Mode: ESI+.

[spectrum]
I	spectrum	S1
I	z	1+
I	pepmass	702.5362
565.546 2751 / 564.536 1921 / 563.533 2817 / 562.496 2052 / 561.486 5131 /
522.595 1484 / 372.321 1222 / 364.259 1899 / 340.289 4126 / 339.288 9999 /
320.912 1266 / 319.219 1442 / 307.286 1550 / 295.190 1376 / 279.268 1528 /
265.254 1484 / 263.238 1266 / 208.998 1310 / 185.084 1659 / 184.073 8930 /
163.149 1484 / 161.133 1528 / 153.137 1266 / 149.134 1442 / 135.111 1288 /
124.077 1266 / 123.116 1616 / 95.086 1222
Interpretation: Best ion formula, uncertain: C39H77NO7P+. Likely class: Glycerophospholipids. RT 8.8 min.
Annotated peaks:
  562.496 = C32H69NO4P+
  561.486 = C36H65O4+
  522.595 = C36H76N+
  364.259 = C18H39NO4P+
  339.288 = C21H39O3+
  295.190 = C17H27O4+
  279.268 = C19H35O+
  263.238 = C18H31O+
  208.998 = C9H6O4P+
  185.084 = C12H11NO+•
  161.133 = C12H17+
  123.116 = C9H15+
  95.086 = C7H11+

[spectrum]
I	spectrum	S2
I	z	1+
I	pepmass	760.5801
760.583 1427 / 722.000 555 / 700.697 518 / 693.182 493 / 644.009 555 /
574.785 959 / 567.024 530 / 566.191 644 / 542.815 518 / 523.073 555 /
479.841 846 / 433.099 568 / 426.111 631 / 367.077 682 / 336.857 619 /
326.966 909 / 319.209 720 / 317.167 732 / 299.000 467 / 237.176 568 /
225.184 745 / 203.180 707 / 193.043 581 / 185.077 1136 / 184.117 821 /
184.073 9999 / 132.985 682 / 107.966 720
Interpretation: [M+H]+ of PC 34:1, C42H82NO8P (rule-based lipid annotation). Sum composition; the individual chains are not resolved. RT 5.8 min.
Annotated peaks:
  760.583 = C42H83NO8P+ (precursor)
  225.184 = C14H25O2+
  203.180 = C15H23+

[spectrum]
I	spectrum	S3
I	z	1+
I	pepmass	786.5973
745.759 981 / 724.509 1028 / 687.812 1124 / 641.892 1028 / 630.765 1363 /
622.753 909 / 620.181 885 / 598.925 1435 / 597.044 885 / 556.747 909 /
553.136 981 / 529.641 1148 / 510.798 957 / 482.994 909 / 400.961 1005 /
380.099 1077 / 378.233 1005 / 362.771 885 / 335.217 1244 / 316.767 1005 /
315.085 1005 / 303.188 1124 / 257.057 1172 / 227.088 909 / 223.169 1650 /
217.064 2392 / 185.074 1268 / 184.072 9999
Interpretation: phosphatidylcholine; PC 36:2; C44H84NO8P; [M+H]+. RT 6.1 min.
Annotated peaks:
  257.057 = C11H14O5P+
  223.169 = C14H23O2+
  217.064 = C16H9O+

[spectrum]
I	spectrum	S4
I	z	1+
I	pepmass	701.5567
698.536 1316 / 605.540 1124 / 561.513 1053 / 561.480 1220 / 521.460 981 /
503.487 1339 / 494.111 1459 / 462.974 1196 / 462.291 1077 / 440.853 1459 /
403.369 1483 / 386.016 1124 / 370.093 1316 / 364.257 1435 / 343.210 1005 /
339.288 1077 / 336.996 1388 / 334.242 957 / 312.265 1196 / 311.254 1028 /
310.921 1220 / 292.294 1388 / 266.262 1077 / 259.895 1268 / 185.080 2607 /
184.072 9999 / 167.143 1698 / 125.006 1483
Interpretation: Lipid: SM 34:2;O2 (C39H77N2O6P, [M+H]+). RT 7.4 min.
Annotated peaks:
  339.288 = C21H39O3+
  167.143 = C11H19O+

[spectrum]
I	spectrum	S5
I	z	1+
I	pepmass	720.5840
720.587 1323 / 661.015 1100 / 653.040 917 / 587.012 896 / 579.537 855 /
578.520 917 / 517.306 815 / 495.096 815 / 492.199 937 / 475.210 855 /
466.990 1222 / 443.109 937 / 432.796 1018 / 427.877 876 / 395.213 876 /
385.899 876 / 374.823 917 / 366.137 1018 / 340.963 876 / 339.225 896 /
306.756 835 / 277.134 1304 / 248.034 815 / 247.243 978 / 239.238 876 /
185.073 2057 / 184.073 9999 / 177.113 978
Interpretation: [M+H]+ of PC O-32:0, C40H82NO7P (rule-based lipid annotation). RT 6.6 min.
Annotated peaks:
  720.587 = C40H83NO7P+ (precursor)
  579.537 = C37H71O4+
  247.243 = C18H31+

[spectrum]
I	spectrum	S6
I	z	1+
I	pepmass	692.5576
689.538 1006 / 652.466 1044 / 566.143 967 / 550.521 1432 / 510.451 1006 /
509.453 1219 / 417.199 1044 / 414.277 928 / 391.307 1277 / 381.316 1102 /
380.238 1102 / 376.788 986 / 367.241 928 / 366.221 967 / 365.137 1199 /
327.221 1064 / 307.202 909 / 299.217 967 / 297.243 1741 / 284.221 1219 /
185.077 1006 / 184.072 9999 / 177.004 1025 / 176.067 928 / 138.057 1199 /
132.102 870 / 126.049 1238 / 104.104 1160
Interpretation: Level 3: PC O-30:0 | C38H78NO7P | [M+H]+. RT 7.9 min.
Annotated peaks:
  510.451 = C31H60NO4+
  509.453 = C32H61O4+
  307.202 = C15H32O4P+
  297.243 = C18H33O3+
  284.221 = C16H30NO3+
  132.102 = C6H14NO2+

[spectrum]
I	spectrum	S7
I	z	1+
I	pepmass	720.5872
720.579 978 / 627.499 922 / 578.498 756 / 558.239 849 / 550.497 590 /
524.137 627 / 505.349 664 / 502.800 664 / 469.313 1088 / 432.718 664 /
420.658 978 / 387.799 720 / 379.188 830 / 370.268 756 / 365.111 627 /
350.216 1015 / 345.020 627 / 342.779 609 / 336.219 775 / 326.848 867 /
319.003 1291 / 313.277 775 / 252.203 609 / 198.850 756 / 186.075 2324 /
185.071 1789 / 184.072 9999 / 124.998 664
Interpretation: ether phosphatidylcholine; PC O-32:0; C40H82NO7P; [M+H]+. RT 6.6 min.
Annotated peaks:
  720.579 = C40H83NO7P+ (precursor)
  550.497 = C31H69NO4P+
  370.268 = C17H41NO5P+

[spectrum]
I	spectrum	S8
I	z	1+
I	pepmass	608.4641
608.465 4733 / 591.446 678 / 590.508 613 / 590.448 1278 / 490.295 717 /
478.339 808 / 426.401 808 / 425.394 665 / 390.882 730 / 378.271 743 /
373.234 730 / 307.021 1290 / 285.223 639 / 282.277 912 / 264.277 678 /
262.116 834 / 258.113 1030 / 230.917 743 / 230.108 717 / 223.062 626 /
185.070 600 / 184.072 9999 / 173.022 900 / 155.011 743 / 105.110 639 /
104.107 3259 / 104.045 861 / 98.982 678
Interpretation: [M+H]+ of LPC 24:0, C32H66NO7P (rule-based lipid annotation). The spectrum gives chain length, not branching or attachment site. RT 8.0 min.
Annotated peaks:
  608.465 = C32H67NO7P+ (precursor)
  590.448 = C32H65NO6P+ loss of H2O
  373.234 = C16H38O7P+
  282.277 = C18H36NO+
  104.107 = C5H14NO+

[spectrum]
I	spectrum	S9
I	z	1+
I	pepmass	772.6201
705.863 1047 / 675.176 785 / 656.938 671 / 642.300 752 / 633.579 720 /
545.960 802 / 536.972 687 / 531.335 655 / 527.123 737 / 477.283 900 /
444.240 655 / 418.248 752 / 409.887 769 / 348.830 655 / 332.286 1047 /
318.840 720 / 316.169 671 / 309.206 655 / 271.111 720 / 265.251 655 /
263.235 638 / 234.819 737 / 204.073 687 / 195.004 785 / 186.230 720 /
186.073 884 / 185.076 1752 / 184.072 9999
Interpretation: ether phosphatidylcholine; PC O-36:2; C44H86NO7P; [M+H]+. RT 6.9 min.
Annotated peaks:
  633.579 = C41H77O4+
  418.248 = C24H37NO3P+
  309.206 = C18H29O4+
  265.251 = C18H33O+
  263.235 = C18H31O+
  195.004 = C5H8O6P+

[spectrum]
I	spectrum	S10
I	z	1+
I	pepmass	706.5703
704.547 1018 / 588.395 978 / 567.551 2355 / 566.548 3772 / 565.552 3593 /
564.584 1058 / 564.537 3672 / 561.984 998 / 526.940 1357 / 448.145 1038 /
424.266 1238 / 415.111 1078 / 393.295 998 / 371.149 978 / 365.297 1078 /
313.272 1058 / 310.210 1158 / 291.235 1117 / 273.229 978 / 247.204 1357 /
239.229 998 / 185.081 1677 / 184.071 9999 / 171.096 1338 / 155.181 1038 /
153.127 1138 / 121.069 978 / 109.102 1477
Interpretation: Formula only (level 4): ion C39H81NO7P+; adduct uncertain. RT 8.3 min.
Annotated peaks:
  566.548 = C36H72NO3+
  565.552 = C37H73O3+
  313.272 = C19H37O3+
  247.204 = C17H27O+
  185.081 = C9H13O4+
  153.127 = C10H17O+

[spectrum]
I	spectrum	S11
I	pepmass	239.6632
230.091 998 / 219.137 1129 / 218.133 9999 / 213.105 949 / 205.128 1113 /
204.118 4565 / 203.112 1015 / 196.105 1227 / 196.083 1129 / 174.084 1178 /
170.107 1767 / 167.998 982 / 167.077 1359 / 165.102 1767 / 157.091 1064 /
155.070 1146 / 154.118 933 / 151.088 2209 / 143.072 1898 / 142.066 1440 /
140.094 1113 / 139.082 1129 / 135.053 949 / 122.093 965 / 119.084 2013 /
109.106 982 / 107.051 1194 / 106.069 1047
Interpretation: No confident match or formula. RT 7.1 min.

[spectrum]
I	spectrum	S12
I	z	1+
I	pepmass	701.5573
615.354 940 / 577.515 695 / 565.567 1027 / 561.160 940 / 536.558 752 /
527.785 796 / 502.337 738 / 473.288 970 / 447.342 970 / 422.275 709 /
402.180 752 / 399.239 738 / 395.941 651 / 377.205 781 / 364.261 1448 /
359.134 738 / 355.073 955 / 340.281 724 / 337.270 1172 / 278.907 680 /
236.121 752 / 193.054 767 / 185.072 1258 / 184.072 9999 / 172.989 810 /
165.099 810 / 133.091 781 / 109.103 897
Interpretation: SM 34:2;O2, C39H77N2O6P, [M+H]+; sphingomyelin by its class-specific fragments. RT 7.3 min.
Annotated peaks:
  565.567 = C36H73N2O2+

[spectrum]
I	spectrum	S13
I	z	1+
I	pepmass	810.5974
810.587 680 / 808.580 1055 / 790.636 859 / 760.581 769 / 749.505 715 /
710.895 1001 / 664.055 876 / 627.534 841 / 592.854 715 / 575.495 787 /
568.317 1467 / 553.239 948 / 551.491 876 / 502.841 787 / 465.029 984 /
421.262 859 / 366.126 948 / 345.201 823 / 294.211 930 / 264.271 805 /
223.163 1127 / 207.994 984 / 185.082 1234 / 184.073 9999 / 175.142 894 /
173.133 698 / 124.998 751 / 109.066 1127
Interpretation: PC 38:4, C46H84NO8P, [M+H]+; phosphatidylcholine by its class-specific fragments. RT 6.7 min.
Annotated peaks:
  760.581 = C42H83NO8P+ loss of C4H2
  627.534 = C41H71O4+
  568.317 = C30H49O8P+•
  345.201 = C14H34O7P+
  173.133 = C13H17+
  124.998 = C2H6O4P+

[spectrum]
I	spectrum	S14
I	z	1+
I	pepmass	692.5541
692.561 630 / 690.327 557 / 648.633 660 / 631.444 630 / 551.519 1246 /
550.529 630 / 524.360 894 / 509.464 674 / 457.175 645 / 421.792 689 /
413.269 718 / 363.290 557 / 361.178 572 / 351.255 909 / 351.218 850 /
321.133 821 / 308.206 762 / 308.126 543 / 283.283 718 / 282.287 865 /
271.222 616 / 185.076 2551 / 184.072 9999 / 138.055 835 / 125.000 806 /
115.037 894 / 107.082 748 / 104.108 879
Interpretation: Level 3: PC O-30:0 | C38H78NO7P | [M+H]+. Sum composition; the individual chains are not resolved. RT 8.0 min.
Annotated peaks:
  692.561 = C38H79NO7P+ (precursor)
  363.290 = C23H39O3+
  138.055 = C7H8NO2+
  125.000 = C2H6O4P+

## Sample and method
Species: Homo sapiens
Instrument: maXis
Clinical group: cystic fibrosis
Dose: pH 5.5
Treatment: culture in medium at set pH
Material: cystic fibrosis sputum
Dataset: WinCF pH Experiment Dec 2015
